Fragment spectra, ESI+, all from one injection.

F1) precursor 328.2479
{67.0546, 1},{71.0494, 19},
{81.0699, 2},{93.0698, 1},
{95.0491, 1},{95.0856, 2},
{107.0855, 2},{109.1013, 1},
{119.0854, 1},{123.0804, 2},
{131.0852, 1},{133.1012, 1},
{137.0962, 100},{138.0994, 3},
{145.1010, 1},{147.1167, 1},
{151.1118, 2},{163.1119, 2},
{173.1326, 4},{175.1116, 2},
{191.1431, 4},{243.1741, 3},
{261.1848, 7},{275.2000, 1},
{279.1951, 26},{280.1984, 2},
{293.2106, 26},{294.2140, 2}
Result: C18H34NO4+; most likely C18H30O4 as [M+NH4]+. No structure assigned. Estimated probability 0.99. Elutes at 4.4 min.
Assigned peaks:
  71.0494 C4H7O+
  137.0962 C9H13O+ (loss of C9H21NO3)
  261.1848 C17H25O2+ (loss of CH9NO2)
  279.1951 C17H27O3+ (loss of CH7NO)
  293.2106 C18H29O3+ (loss of H2O + NH3)

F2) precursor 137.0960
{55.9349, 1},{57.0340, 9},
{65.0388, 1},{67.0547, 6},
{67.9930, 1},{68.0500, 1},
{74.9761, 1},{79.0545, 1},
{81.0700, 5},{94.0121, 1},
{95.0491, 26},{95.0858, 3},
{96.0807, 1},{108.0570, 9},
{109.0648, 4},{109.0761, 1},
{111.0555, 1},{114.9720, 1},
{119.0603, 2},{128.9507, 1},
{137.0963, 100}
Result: Ion formula C9H13O+; adduct and structure open. Estimated probability 1.00. Elutes at 4.4 min.
Assigned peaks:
  57.0340 C3H5O+ (loss of C6H8)
  67.0547 C5H7+ (loss of C4H6O)
  81.0700 C6H9+ (loss of C3H4O)
  95.0491 C6H7O+ (loss of C3H6)
  95.0858 C7H11+ (loss of C2H2O)
  108.0570 C7H8O+•
  109.0648 C7H9O+ (loss of C2H4)
  137.0963 precursor

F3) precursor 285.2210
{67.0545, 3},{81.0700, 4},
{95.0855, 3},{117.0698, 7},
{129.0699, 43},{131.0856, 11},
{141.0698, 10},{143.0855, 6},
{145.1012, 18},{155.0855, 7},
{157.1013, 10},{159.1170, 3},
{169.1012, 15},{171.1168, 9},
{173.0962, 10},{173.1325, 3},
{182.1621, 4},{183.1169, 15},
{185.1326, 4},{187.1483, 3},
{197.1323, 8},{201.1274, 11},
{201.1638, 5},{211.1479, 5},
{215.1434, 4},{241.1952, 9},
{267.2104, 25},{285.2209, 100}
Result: Ion formula C20H29O+; adduct and structure open. Estimated probability 1.00. Elutes at 4.4 min.
Assigned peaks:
  67.0545 C5H7+
  81.0700 C6H9+
  95.0855 C7H11+ (loss of C13H18O)
  117.0698 C9H9+ (loss of C11H20O)
  129.0699 C10H9+ (loss of C10H20O)
  131.0856 C10H11+ (loss of C10H18O)
  141.0698 C11H9+ (loss of C9H20O)
  143.0855 C11H11+ (loss of C9H18O)
  145.1012 C11H13+ (loss of C9H16O)
  155.0855 C12H11+ (loss of C8H18O)
  157.1013 C12H13+ (loss of C8H16O)
  159.1170 C12H15+ (loss of C8H14O)
  169.1012 C13H13+ (loss of C7H16O)
  171.1168 C13H15+ (loss of C7H14O)
  173.0962 C12H13O+ (loss of C8H16)
  173.1325 C13H17+ (loss of C7H12O)
  183.1169 C14H15+ (loss of C6H14O)
  185.1326 C14H17+ (loss of C6H12O)
  187.1483 C14H19+ (loss of C6H10O)
  197.1323 C15H17+ (loss of C5H12O)
  201.1274 C14H17O+ (loss of C6H12)
  201.1638 C15H21+ (loss of C5H8O)
  211.1479 C16H19+ (loss of C4H10O)
  215.1434 C15H19O+ (loss of C5H10)
  241.1952 C18H25+ (loss of C2H4O)
  267.2104 C20H27+ (loss of H2O)
  285.2209 precursor

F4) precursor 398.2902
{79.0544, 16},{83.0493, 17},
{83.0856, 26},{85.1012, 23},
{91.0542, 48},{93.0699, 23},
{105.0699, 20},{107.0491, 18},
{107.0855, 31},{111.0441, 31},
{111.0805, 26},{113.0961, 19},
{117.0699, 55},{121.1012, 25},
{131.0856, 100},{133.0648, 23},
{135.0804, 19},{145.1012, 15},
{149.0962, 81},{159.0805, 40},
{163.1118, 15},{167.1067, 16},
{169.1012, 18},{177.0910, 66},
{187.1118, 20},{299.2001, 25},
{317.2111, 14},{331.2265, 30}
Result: C22H40NO5+; most likely C22H36O5 as [M+NH4]+. No structure assigned. Estimated probability 0.96. Elutes at 4.4 min.
Assigned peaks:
  79.0544 C6H7+
  83.0493 C5H7O+
  83.0856 C6H11+
  85.1012 C6H13+
  91.0542 C7H7+
  93.0699 C7H9+
  105.0699 C8H9+
  107.0491 C7H7O+
  107.0855 C8H11+
  111.0441 C6H7O2+
  111.0805 C7H11O+
  113.0961 C7H13O+
  117.0699 C9H9+
  121.1012 C9H13+
  131.0856 C10H11+
  133.0648 C9H9O+
  135.0804 C9H11O+
  145.1012 C11H13+
  149.0962 C10H13O+
  159.0805 C11H11O+
  163.1118 C11H15O+
  167.1067 C10H15O2+
  169.1012 C13H13+
  177.0910 C11H13O2+
  187.1118 C13H15O+
  299.2001 C20H27O2+ (loss of C2H13NO3)
  317.2111 C20H29O3+ (loss of C2H11NO2)
  331.2265 C21H31O3+ (loss of CH9NO2)

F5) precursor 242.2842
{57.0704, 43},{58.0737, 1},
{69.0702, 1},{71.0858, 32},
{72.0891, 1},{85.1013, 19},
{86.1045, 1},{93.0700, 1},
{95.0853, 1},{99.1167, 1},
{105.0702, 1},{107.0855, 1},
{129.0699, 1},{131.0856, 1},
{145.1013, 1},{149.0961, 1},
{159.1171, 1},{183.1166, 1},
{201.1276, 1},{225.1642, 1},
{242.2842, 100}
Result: Ion formula C16H36N+; adduct and structure open. Estimated probability 1.00. Elutes at 4.4 min.
Assigned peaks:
  57.0704 C4H9+ (loss of C12H27N)
  71.0858 C5H11+ (loss of C11H25N)
  85.1013 C6H13+ (loss of C10H23N)
  242.2842 precursor

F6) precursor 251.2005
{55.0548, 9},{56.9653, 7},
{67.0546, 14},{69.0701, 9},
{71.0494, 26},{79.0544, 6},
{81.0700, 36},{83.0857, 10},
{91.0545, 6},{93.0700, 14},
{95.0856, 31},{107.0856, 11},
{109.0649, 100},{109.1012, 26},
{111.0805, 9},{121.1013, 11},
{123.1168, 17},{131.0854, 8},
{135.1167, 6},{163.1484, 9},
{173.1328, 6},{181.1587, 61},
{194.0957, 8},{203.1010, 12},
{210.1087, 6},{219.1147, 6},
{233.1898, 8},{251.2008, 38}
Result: Ion formula C16H27O2+; adduct and structure open. Estimated probability 1.00. Elutes at 4.4 min.
Assigned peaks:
  55.0548 C4H7+ (loss of C12H20O2)
  67.0546 C5H7+ (loss of C11H20O2)
  69.0701 C5H9+ (loss of C11H18O2)
  71.0494 C4H7O+ (loss of C12H20O)
  79.0544 C6H7+ (loss of C10H20O2)
  81.0700 C6H9+ (loss of C10H18O2)
  83.0857 C6H11+ (loss of C10H16O2)
  91.0545 C7H7+ (loss of C9H20O2)
  93.0700 C7H9+ (loss of C9H18O2)
  95.0856 C7H11+ (loss of C9H16O2)
  107.0856 C8H11+ (loss of C8H16O2)
  109.0649 C7H9O+ (loss of C9H18O)
  109.1012 C8H13+ (loss of C8H14O2)
  111.0805 C7H11O+ (loss of C9H16O)
  121.1013 C9H13+ (loss of C7H14O2)
  123.1168 C9H15+ (loss of C7H12O2)
  131.0854 C10H11+ (loss of C6H16O2)
  135.1167 C10H15+ (loss of C6H12O2)
  163.1484 C12H19+ (loss of C4H8O2)
  173.1328 C13H17+ (loss of C3H10O2)
  181.1587 C12H21O+ (loss of C4H6O)
  233.1898 C16H25O+ (loss of H2O)
  251.2008 precursor

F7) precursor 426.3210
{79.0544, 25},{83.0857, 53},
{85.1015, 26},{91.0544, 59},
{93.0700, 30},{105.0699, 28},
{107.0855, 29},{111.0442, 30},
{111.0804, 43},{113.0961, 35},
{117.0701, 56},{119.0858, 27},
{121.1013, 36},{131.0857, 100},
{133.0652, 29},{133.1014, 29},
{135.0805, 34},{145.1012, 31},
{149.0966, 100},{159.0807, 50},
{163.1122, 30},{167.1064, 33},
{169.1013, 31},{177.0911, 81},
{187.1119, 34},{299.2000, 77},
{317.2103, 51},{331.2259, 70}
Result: C24H44NO5+; most likely C24H40O5 as [M+NH4]+. No structure assigned. Estimated probability 0.91. Elutes at 4.5 min.
Assigned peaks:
  79.0544 C6H7+
  83.0857 C6H11+
  85.1015 C6H13+
  91.0544 C7H7+
  93.0700 C7H9+
  105.0699 C8H9+
  107.0855 C8H11+
  111.0442 C6H7O2+
  111.0804 C7H11O+
  113.0961 C7H13O+
  117.0701 C9H9+
  119.0858 C9H11+
  121.1013 C9H13+
  131.0857 C10H11+
  133.0652 C9H9O+
  133.1014 C10H13+
  135.0805 C9H11O+
  145.1012 C11H13+
  149.0966 C10H13O+
  159.0807 C11H11O+
  163.1122 C11H15O+
  167.1064 C10H15O2+
  169.1013 C13H13+
  177.0911 C11H13O2+
  187.1119 C13H15O+
  331.2259 C21H31O3+ (loss of C3H13NO2)

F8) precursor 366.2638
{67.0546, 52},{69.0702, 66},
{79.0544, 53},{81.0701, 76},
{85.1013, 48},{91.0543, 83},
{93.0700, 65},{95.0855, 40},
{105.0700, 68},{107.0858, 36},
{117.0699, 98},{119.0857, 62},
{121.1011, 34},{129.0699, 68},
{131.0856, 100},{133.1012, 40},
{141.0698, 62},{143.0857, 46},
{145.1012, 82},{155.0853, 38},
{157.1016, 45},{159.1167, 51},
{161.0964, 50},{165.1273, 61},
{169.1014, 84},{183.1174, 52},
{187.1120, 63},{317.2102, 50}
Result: C21H36NO4+; most likely C21H32O4 as [M+NH4]+. No structure assigned. Estimated probability 0.96. Elutes at 4.5 min.
Assigned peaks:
  67.0546 C5H7+
  69.0702 C5H9+
  79.0544 C6H7+
  81.0701 C6H9+
  85.1013 C6H13+
  91.0543 C7H7+
  93.0700 C7H9+
  95.0855 C7H11+
  105.0700 C8H9+
  107.0858 C8H11+
  117.0699 C9H9+
  119.0857 C9H11+
  121.1011 C9H13+
  129.0699 C10H9+
  131.0856 C10H11+
  133.1012 C10H13+
  141.0698 C11H9+
  143.0857 C11H11+
  145.1012 C11H13+
  155.0853 C12H11+
  157.1016 C12H13+
  159.1167 C12H15+
  161.0964 C11H13O+
  165.1273 C11H17O+
  169.1014 C13H13+ (loss of C8H23NO4)
  183.1174 C14H15+ (loss of C7H21NO4)
  187.1120 C13H15O+ (loss of C8H21NO3)
  317.2102 C20H29O3+ (loss of CH7NO)

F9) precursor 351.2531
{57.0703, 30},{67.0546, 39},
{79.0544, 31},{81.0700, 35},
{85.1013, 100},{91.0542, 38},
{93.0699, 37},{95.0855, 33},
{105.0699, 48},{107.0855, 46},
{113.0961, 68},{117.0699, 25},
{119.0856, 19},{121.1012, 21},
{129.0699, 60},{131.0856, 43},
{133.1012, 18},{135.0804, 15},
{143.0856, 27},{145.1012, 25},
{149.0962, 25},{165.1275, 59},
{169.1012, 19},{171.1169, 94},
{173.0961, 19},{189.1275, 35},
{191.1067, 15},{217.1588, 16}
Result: C21H35O4+; most likely C21H34O4 as [M+H]+. No structure assigned. Estimated probability 0.84. Elutes at 4.5 min.
Chance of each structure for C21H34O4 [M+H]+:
  7-[2-oxo-5-(3-oxonon-1-enyl)cyclopentyl]heptanoic acid, CCCCCCC(=O)C=CC1CCC(=O)C1CCCCCCC(=O)O, p=16%
  CCCCCC(=O)C=CC1CCC(O)C1CC=CCCCC(=O)OC, p=11%
  none of these, p=73%
Assigned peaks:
  57.0703 C4H9+
  67.0546 C5H7+
  79.0544 C6H7+
  81.0700 C6H9+
  85.1013 C6H13+
  91.0542 C7H7+
  93.0699 C7H9+
  95.0855 C7H11+
  105.0699 C8H9+
  107.0855 C8H11+
  113.0961 C7H13O+
  117.0699 C9H9+
  119.0856 C9H11+
  121.1012 C9H13+
  129.0699 C10H9+
  131.0856 C10H11+
  133.1012 C10H13+
  135.0804 C9H11O+
  143.0856 C11H11+
  145.1012 C11H13+
  149.0962 C10H13O+
  165.1275 C11H17O+ (loss of C10H18O3)
  169.1012 C13H13+ (loss of C8H22O4)
  171.1169 C13H15+ (loss of C8H20O4)
  173.0961 C12H13O+ (loss of C9H22O3)
  189.1275 C13H17O+ (loss of C8H18O3)
  191.1067 C12H15O2+ (loss of C9H20O2)
  217.1588 C15H21O+ (loss of C6H14O3)

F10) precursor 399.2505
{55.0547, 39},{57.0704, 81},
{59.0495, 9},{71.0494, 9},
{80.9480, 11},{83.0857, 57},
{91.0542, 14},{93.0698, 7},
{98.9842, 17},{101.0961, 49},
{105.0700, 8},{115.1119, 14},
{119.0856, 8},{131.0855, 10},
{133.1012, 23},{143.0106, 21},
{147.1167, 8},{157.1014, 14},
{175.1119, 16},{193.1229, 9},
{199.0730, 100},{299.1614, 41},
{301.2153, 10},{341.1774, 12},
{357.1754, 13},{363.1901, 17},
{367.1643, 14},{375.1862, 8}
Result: Tri(butoxyethyl)phosphate, CCCCOCCOP(=O)(OCCOCCCC)OCCOCCCC; C18H39O7P, [M+H]+. No standard was run. Class: Organic phosphoric acids and derivatives. Estimated probability 0.91. Elutes at 4.5 min.
Chance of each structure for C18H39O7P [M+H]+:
  Tri(butoxyethyl)phosphate, CCCCOCCOP(=O)(OCCOCCCC)OCCOCCCC, p=91%
  none of these, p=9%
Assigned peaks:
  55.0547 C4H7+
  57.0704 C4H9+ from *CCCC
  59.0495 C3H7O+
  71.0494 C4H7O+
  83.0857 C6H11+
  91.0542 C7H7+
  93.0698 C7H9+
  98.9842 H4O4P+
  101.0961 C6H13O+ from *CCOCCCC
  105.0700 C8H9+
  115.1119 C7H15O+
  119.0856 C9H11+
  131.0855 C10H11+
  133.1012 C10H13+
  143.0106 C2H8O5P+
  147.1167 C11H15+
  157.1014 C12H13+
  175.1119 C12H15O+
  193.1229 C12H17O2+
  199.0730 C6H16O5P+
  299.1614 C12H28O6P+ from *OP(=O)(OCCOCCCC)OCCOCCCC

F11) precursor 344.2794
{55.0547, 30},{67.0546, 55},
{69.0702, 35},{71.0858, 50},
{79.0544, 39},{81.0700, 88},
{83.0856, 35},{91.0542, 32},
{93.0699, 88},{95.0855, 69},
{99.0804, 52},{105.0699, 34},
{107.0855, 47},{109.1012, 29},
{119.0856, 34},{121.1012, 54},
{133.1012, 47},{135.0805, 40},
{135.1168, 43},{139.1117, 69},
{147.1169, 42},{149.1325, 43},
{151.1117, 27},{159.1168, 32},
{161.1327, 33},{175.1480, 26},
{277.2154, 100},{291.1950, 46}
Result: C19H38NO4+; most likely C19H34O4 as [M+NH4]+. No structure assigned. Estimated probability 0.93. Elutes at 4.6 min.
Assigned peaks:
  55.0547 C4H7+
  67.0546 C5H7+
  69.0702 C5H9+
  71.0858 C5H11+
  79.0544 C6H7+
  81.0700 C6H9+
  83.0856 C6H11+
  91.0542 C7H7+
  93.0699 C7H9+
  95.0855 C7H11+
  99.0804 C6H11O+
  105.0699 C8H9+
  107.0855 C8H11+
  109.1012 C8H13+
  119.0856 C9H11+
  121.1012 C9H13+
  133.1012 C10H13+
  135.0805 C9H11O+
  135.1168 C10H15+
  139.1117 C9H15O+
  147.1169 C11H15+ (loss of C8H23NO4)
  149.1325 C11H17+ (loss of C8H21NO4)
  151.1117 C10H15O+ (loss of C9H23NO3)
  159.1168 C12H15+ (loss of C7H23NO4)
  161.1327 C12H17+ (loss of C7H21NO4)
  175.1480 C13H19+ (loss of C6H19NO4)
  277.2154 C18H29O2+ (loss of CH9NO2)

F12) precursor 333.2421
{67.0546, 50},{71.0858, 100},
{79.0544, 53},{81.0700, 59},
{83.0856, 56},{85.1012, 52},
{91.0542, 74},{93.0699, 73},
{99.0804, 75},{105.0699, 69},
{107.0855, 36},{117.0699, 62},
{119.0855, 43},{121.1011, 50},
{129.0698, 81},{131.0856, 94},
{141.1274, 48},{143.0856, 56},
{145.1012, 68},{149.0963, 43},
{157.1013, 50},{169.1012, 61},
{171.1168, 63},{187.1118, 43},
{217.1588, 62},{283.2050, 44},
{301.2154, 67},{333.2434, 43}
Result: Ion formula C21H33O3+; adduct and structure open. Estimated probability 1.00. Elutes at 4.6 min.
Assigned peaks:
  67.0546 C5H7+
  71.0858 C5H11+
  79.0544 C6H7+
  81.0700 C6H9+
  83.0856 C6H11+
  85.1012 C6H13+
  91.0542 C7H7+
  93.0699 C7H9+
  99.0804 C6H11O+
  105.0699 C8H9+
  107.0855 C8H11+
  117.0699 C9H9+
  119.0855 C9H11+
  121.1011 C9H13+
  129.0698 C10H9+
  131.0856 C10H11+
  141.1274 C9H17O+ (loss of C12H16O2)
  143.0856 C11H11+ (loss of C10H22O3)
  145.1012 C11H13+ (loss of C10H20O3)
  149.0963 C10H13O+ (loss of C11H20O2)
  157.1013 C12H13+ (loss of C9H20O3)
  169.1012 C13H13+ (loss of C8H20O3)
  171.1168 C13H15+ (loss of C8H18O3)
  187.1118 C13H15O+ (loss of C8H18O2)
  217.1588 C15H21O+ (loss of C6H12O2)
  283.2050 C20H27O+ (loss of CH6O2)
  301.2154 C20H29O2+ (loss of CH4O)
  333.2434 precursor

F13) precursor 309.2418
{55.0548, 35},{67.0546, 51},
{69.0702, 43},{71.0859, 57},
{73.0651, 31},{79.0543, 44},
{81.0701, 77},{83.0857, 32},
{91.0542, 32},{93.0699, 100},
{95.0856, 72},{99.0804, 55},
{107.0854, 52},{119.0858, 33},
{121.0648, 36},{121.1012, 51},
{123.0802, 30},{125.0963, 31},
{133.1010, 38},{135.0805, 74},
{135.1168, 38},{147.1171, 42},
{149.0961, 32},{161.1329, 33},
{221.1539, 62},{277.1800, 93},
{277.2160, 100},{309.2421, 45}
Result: Ion formula C19H33O3+; adduct and structure open. Estimated probability 1.00. Elutes at 4.6 min.
Assigned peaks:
  55.0548 C4H7+
  67.0546 C5H7+
  69.0702 C5H9+
  71.0859 C5H11+
  73.0651 C4H9O+
  79.0543 C6H7+
  81.0701 C6H9+
  83.0857 C6H11+
  91.0542 C7H7+
  93.0699 C7H9+
  95.0856 C7H11+
  99.0804 C6H11O+
  107.0854 C8H11+
  119.0858 C9H11+ (loss of C10H22O3)
  121.0648 C8H9O+ (loss of C11H24O2)
  121.1012 C9H13+ (loss of C10H20O3)
  123.0802 C8H11O+ (loss of C11H22O2)
  125.0963 C8H13O+ (loss of C11H20O2)
  133.1010 C10H13+ (loss of C9H20O3)
  135.0805 C9H11O+ (loss of C10H22O2)
  135.1168 C10H15+ (loss of C9H18O3)
  147.1171 C11H15+ (loss of C8H18O3)
  149.0961 C10H13O+ (loss of C9H20O2)
  161.1329 C12H17+ (loss of C7H16O3)
  221.1539 C14H21O2+ (loss of C5H12O)
  277.2160 C18H29O2+ (loss of CH4O)
  309.2421 precursor

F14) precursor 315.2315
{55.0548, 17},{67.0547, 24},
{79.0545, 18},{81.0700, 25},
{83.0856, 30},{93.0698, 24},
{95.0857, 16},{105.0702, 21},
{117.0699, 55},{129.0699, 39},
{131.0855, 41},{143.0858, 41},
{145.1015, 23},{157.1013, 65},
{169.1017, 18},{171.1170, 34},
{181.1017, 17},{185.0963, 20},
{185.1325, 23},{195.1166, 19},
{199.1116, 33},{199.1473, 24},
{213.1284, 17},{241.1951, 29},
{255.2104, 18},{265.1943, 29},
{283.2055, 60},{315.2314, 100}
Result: Ion formula C21H31O2+; adduct and structure open. Estimated probability 1.00. Elutes at 4.6 min.
Assigned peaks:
  55.0548 C4H7+
  67.0547 C5H7+
  79.0545 C6H7+
  81.0700 C6H9+
  83.0856 C6H11+
  93.0698 C7H9+
  95.0857 C7H11+
  105.0702 C8H9+
  117.0699 C9H9+ (loss of C12H22O2)
  129.0699 C10H9+ (loss of C11H22O2)
  131.0855 C10H11+ (loss of C11H20O2)
  143.0858 C11H11+ (loss of C10H20O2)
  145.1015 C11H13+ (loss of C10H18O2)
  157.1013 C12H13+ (loss of C9H18O2)
  169.1017 C13H13+ (loss of C8H18O2)
  171.1170 C13H15+ (loss of C8H16O2)
  185.0963 C13H13O+ (loss of C8H18O)
  185.1325 C14H17+ (loss of C7H14O2)
  199.1116 C14H15O+ (loss of C7H16O)
  199.1473 C15H19+ (loss of C6H12O2)
  213.1284 C15H17O+ (loss of C6H14O)
  241.1951 C18H25+ (loss of C3H6O2)
  255.2104 C19H27+ (loss of C2H4O2)
  265.1943 C20H25+ (loss of CH6O2)
  283.2055 C20H27O+ (loss of CH4O)
  315.2314 precursor

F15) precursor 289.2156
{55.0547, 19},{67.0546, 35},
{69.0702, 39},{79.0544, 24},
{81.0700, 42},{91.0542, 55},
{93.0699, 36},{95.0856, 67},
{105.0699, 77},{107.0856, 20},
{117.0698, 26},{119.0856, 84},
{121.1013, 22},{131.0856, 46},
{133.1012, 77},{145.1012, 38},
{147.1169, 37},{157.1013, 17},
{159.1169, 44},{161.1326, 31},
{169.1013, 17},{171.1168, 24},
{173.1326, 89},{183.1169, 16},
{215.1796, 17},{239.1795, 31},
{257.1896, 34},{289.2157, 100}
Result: Ion formula C19H29O2+; adduct and structure open. Estimated probability 1.00. Elutes at 4.6 min.
Assigned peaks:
  55.0547 C4H7+
  67.0546 C5H7+
  69.0702 C5H9+
  79.0544 C6H7+
  81.0700 C6H9+
  91.0542 C7H7+ (loss of C12H22O2)
  93.0699 C7H9+ (loss of C12H20O2)
  95.0856 C7H11+ (loss of C12H18O2)
  105.0699 C8H9+ (loss of C11H20O2)
  107.0856 C8H11+ (loss of C11H18O2)
  117.0698 C9H9+ (loss of C10H20O2)
  119.0856 C9H11+ (loss of C10H18O2)
  121.1013 C9H13+ (loss of C10H16O2)
  131.0856 C10H11+ (loss of C9H18O2)
  133.1012 C10H13+ (loss of C9H16O2)
  145.1012 C11H13+ (loss of C8H16O2)
  147.1169 C11H15+ (loss of C8H14O2)
  157.1013 C12H13+ (loss of C7H16O2)
  159.1169 C12H15+ (loss of C7H14O2)
  161.1326 C12H17+ (loss of C7H12O2)
  171.1168 C13H15+ (loss of C6H14O2)
  173.1326 C13H17+ (loss of C6H12O2)
  215.1796 C16H23+ (loss of C3H6O2)
  239.1795 C18H23+ (loss of CH6O2)
  257.1896 C18H25O+ (loss of CH4O)
  289.2157 precursor

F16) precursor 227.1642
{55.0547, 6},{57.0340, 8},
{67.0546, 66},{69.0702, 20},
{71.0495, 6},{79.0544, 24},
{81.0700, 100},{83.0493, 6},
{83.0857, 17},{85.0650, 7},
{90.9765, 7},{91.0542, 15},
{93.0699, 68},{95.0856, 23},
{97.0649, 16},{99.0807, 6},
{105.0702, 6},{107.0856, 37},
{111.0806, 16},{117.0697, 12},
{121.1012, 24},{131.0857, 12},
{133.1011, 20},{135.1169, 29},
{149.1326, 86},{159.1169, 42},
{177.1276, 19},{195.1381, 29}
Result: Level 3: related to the [M+H-H2O]+ ion of Dodecanedioic acid, O=C(O)CCCCCCCCCCC(=O)O, with +CH2 (+14.0157 Da). 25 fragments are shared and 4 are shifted. Ion formula C13H23O3+. The formula is firmer than the structure. Elutes at 4.6 min.
Assigned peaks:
  55.0547 C4H7+ (loss of C9H16O3)
  57.0340 C3H5O+ (loss of C10H18O2)
  67.0546 C5H7+ (loss of C8H16O3)
  69.0702 C5H9+ (loss of C8H14O3)
  71.0495 C4H7O+ (loss of C9H16O2)
  79.0544 C6H7+ (loss of C7H16O3)
  81.0700 C6H9+ (loss of C7H14O3)
  83.0493 C5H7O+ (loss of C8H16O2)
  83.0857 C6H11+ (loss of C7H12O3)
  85.0650 C5H9O+ (loss of C8H14O2)
  91.0542 C7H7+ (loss of C6H16O3)
  93.0699 C7H9+ (loss of C6H14O3)
  95.0856 C7H11+ (loss of C6H12O3)
  97.0649 C6H9O+ (loss of C7H14O2)
  99.0807 C6H11O+ (loss of C7H12O2)
  105.0702 C8H9+ (loss of C5H14O3)
  107.0856 C8H11+ (loss of C5H12O3)
  111.0806 C7H11O+ (loss of C6H12O2)
  117.0697 C9H9+ (loss of C4H14O3)
  121.1012 C9H13+ (loss of C4H10O3)
  131.0857 C10H11+ (loss of C3H12O3)
  133.1011 C10H13+ (loss of C3H10O3)
  135.1169 C10H15+ (loss of C3H8O3)
  149.1326 C11H17+ (loss of C2H6O3)
  159.1169 C12H15+ (loss of CH8O3)

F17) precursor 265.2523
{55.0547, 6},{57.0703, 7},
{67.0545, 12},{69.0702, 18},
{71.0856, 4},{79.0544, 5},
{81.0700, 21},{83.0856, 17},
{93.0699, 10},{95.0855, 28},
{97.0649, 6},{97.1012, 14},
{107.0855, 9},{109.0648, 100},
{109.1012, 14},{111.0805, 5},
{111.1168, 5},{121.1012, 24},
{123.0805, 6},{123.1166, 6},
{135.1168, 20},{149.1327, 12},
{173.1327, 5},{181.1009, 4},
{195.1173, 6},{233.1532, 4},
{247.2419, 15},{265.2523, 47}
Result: Ion formula C18H33O+; adduct and structure open. Class: Fatty Acyls. Estimated probability 1.00. Elutes at 4.7 min.
Assigned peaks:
  55.0547 C4H7+
  57.0703 C4H9+
  67.0545 C5H7+ (loss of C13H26O)
  69.0702 C5H9+ (loss of C13H24O)
  79.0544 C6H7+ (loss of C12H26O)
  81.0700 C6H9+ (loss of C12H24O)
  83.0856 C6H11+ (loss of C12H22O)
  93.0699 C7H9+ (loss of C11H24O)
  95.0855 C7H11+ (loss of C11H22O)
  97.0649 C6H9O+ (loss of C12H24)
  97.1012 C7H13+ (loss of C11H20O)
  107.0855 C8H11+ (loss of C10H22O)
  109.0648 C7H9O+ (loss of C11H24)
  109.1012 C8H13+ (loss of C10H20O)
  111.0805 C7H11O+ (loss of C11H22)
  111.1168 C8H15+ (loss of C10H18O)
  121.1012 C9H13+ (loss of C9H20O)
  123.0805 C8H11O+ (loss of C10H22)
  123.1166 C9H15+ (loss of C9H18O)
  135.1168 C10H15+ (loss of C8H18O)
  149.1327 C11H17+ (loss of C7H16O)
  247.2419 C18H31+ (loss of H2O)
  265.2523 precursor

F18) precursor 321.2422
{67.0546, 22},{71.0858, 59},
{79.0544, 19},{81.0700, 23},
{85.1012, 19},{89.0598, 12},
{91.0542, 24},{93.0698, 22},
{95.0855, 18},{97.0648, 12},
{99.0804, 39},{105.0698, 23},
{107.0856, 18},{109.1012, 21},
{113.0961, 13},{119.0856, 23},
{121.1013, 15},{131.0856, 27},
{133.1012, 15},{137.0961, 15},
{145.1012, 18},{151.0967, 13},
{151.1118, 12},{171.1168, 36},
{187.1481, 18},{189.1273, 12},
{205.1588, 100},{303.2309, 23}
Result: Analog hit: FA 18:3;O | [M+H]+ | delta +26.0157 | +C2H2. 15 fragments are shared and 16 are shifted. So [M+H]+ of C20H32O3. The scaffold is a hypothesis. Elutes at 4.7 min.
Assigned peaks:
  67.0546 C5H7+
  71.0858 C5H11+
  79.0544 C6H7+
  81.0700 C6H9+
  91.0542 C7H7+
  93.0698 C7H9+
  95.0855 C7H11+
  97.0648 C6H9O+
  99.0804 C6H11O+
  105.0698 C8H9+
  107.0856 C8H11+
  109.1012 C8H13+
  119.0856 C9H11+
  121.1013 C9H13+
  131.0856 C10H11+ (loss of C10H22O3)
  133.1012 C10H13+ (loss of C10H20O3)
  137.0961 C9H13O+ (loss of C11H20O2)
  145.1012 C11H13+ (loss of C9H20O3)
  151.1118 C10H15O+ (loss of C10H18O2)
  171.1168 C13H15+ (loss of C7H18O3)
  187.1481 C14H19+ (loss of C6H14O3)
  189.1273 C13H17O+ (loss of C7H16O2)
  205.1588 C14H21O+ (loss of C6H12O2)
  303.2309 C20H31O2+ (loss of H2O)

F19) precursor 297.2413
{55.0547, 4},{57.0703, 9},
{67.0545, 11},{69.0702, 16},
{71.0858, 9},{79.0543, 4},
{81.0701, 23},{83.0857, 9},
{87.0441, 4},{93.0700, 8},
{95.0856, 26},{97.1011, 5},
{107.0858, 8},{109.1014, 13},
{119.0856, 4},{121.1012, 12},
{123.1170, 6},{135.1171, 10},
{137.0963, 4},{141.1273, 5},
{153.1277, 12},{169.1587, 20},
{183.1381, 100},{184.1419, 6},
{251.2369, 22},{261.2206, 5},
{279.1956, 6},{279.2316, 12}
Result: Ion formula C18H33O3+; adduct and structure open. Estimated probability 1.00. Elutes at 4.7 min.
Assigned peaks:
  55.0547 C4H7+
  57.0703 C4H9+
  67.0545 C5H7+
  69.0702 C5H9+
  71.0858 C5H11+
  79.0543 C6H7+
  81.0701 C6H9+
  83.0857 C6H11+
  87.0441 C4H7O2+
  93.0700 C7H9+
  95.0856 C7H11+
  97.1011 C7H13+
  107.0858 C8H11+ (loss of C10H22O3)
  109.1014 C8H13+ (loss of C10H20O3)
  121.1012 C9H13+ (loss of C9H20O3)
  123.1170 C9H15+ (loss of C9H18O3)
  135.1171 C10H15+ (loss of C8H18O3)
  137.0963 C9H13O+ (loss of C9H20O2)
  141.1273 C9H17O+ (loss of C9H16O2)
  153.1277 C10H17O+ (loss of C8H16O2)
  169.1587 C11H21O+ (loss of C7H12O2)
  183.1381 C11H19O2+ (loss of C7H14O)
  251.2369 C17H31O+ (loss of CH2O2)
  261.2206 C18H29O+ (loss of 2 H2O)
  279.2316 C18H31O2+ (loss of H2O)

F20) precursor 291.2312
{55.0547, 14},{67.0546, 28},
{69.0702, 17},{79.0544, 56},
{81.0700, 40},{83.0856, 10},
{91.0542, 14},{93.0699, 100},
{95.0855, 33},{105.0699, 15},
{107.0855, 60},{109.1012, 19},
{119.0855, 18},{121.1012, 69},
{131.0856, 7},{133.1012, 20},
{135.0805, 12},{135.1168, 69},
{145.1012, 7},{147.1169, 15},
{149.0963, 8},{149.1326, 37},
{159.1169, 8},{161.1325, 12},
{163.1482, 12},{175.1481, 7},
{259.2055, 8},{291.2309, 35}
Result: Ion formula C19H31O2+; adduct and structure open. Class: Fatty Acyls. Estimated probability 1.00. Elutes at 4.8 min.
Assigned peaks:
  55.0547 C4H7+
  67.0546 C5H7+
  69.0702 C5H9+
  79.0544 C6H7+
  81.0700 C6H9+
  83.0856 C6H11+
  91.0542 C7H7+
  93.0699 C7H9+ (loss of C12H22O2)
  95.0855 C7H11+ (loss of C12H20O2)
  105.0699 C8H9+ (loss of C11H22O2)
  107.0855 C8H11+ (loss of C11H20O2)
  109.1012 C8H13+ (loss of C11H18O2)
  119.0855 C9H11+ (loss of C10H20O2)
  121.1012 C9H13+ (loss of C10H18O2)
  131.0856 C10H11+ (loss of C9H20O2)
  133.1012 C10H13+ (loss of C9H18O2)
  135.0805 C9H11O+ (loss of C10H20O)
  135.1168 C10H15+ (loss of C9H16O2)
  145.1012 C11H13+ (loss of C8H18O2)
  147.1169 C11H15+ (loss of C8H16O2)
  149.0963 C10H13O+ (loss of C9H18O)
  149.1326 C11H17+ (loss of C8H14O2)
  159.1169 C12H15+ (loss of C7H16O2)
  161.1325 C12H17+ (loss of C7H14O2)
  163.1482 C12H19+ (loss of C7H12O2)
  175.1481 C13H19+ (loss of C6H12O2)
  259.2055 C18H27O+ (loss of CH4O)
  291.2309 precursor

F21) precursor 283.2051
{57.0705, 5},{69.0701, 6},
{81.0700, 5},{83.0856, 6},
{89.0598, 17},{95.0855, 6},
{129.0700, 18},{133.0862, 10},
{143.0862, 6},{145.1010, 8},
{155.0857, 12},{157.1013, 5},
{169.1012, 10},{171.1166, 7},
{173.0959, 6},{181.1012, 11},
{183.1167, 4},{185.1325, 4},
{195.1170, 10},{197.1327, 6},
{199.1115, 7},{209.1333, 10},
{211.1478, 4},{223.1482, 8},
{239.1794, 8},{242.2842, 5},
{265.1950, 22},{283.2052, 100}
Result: Ion formula C20H27O+; adduct and structure open. Estimated probability 0.98. Elutes at 4.8 min.
Assigned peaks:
  57.0705 C4H9+
  69.0701 C5H9+
  81.0700 C6H9+
  83.0856 C6H11+
  95.0855 C7H11+ (loss of C13H16O)
  129.0700 C10H9+ (loss of C10H18O)
  143.0862 C11H11+ (loss of C9H16O)
  145.1010 C11H13+ (loss of C9H14O)
  155.0857 C12H11+ (loss of C8H16O)
  157.1013 C12H13+ (loss of C8H14O)
  169.1012 C13H13+ (loss of C7H14O)
  171.1166 C13H15+ (loss of C7H12O)
  173.0959 C12H13O+ (loss of C8H14)
  181.1012 C14H13+ (loss of C6H14O)
  183.1167 C14H15+ (loss of C6H12O)
  185.1325 C14H17+ (loss of C6H10O)
  195.1170 C15H15+ (loss of C5H12O)
  197.1327 C15H17+ (loss of C5H10O)
  199.1115 C14H15O+ (loss of C6H12)
  209.1333 C16H17+ (loss of C4H10O)
  211.1478 C16H19+ (loss of C4H8O)
  223.1482 C17H19+ (loss of C3H8O)
  239.1794 C18H23+ (loss of C2H4O)
  265.1950 C20H25+ (loss of H2O)
  283.2052 precursor

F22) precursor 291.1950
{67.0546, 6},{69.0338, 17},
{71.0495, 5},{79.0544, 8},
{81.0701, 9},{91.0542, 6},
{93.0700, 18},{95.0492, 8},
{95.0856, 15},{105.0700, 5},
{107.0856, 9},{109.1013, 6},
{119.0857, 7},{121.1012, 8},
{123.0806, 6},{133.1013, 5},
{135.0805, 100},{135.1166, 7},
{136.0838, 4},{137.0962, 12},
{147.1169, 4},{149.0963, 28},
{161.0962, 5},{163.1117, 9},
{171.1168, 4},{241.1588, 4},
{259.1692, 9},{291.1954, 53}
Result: Ion formula C18H27O3+; adduct and structure open. Estimated probability 1.00. Elutes at 4.8 min.
Assigned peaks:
  67.0546 C5H7+
  69.0338 C4H5O+
  71.0495 C4H7O+
  79.0544 C6H7+
  81.0701 C6H9+
  91.0542 C7H7+
  93.0700 C7H9+ (loss of C11H18O3)
  95.0492 C6H7O+ (loss of C12H20O2)
  95.0856 C7H11+ (loss of C11H16O3)
  105.0700 C8H9+ (loss of C10H18O3)
  107.0856 C8H11+ (loss of C10H16O3)
  109.1013 C8H13+ (loss of C10H14O3)
  119.0857 C9H11+ (loss of C9H16O3)
  121.1012 C9H13+ (loss of C9H14O3)
  123.0806 C8H11O+ (loss of C10H16O2)
  133.1013 C10H13+ (loss of C8H14O3)
  135.0805 C9H11O+ (loss of C9H16O2)
  135.1166 C10H15+ (loss of C8H12O3)
  137.0962 C9H13O+ (loss of C9H14O2)
  149.0963 C10H13O+ (loss of C8H14O2)
  161.0962 C11H13O+ (loss of C7H14O2)
  163.1117 C11H15O+ (loss of C7H12O2)
  171.1168 C13H15+ (loss of C5H12O3)
  259.1692 C17H23O2+ (loss of CH4O)
  291.1954 precursor

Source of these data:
Source given for the study: environmental samples
Acquired on: Q Exactive
Preparation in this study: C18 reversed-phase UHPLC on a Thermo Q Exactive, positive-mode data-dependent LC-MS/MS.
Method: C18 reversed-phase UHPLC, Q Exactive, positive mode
Study: EMP 500 Metabolomics
Accession: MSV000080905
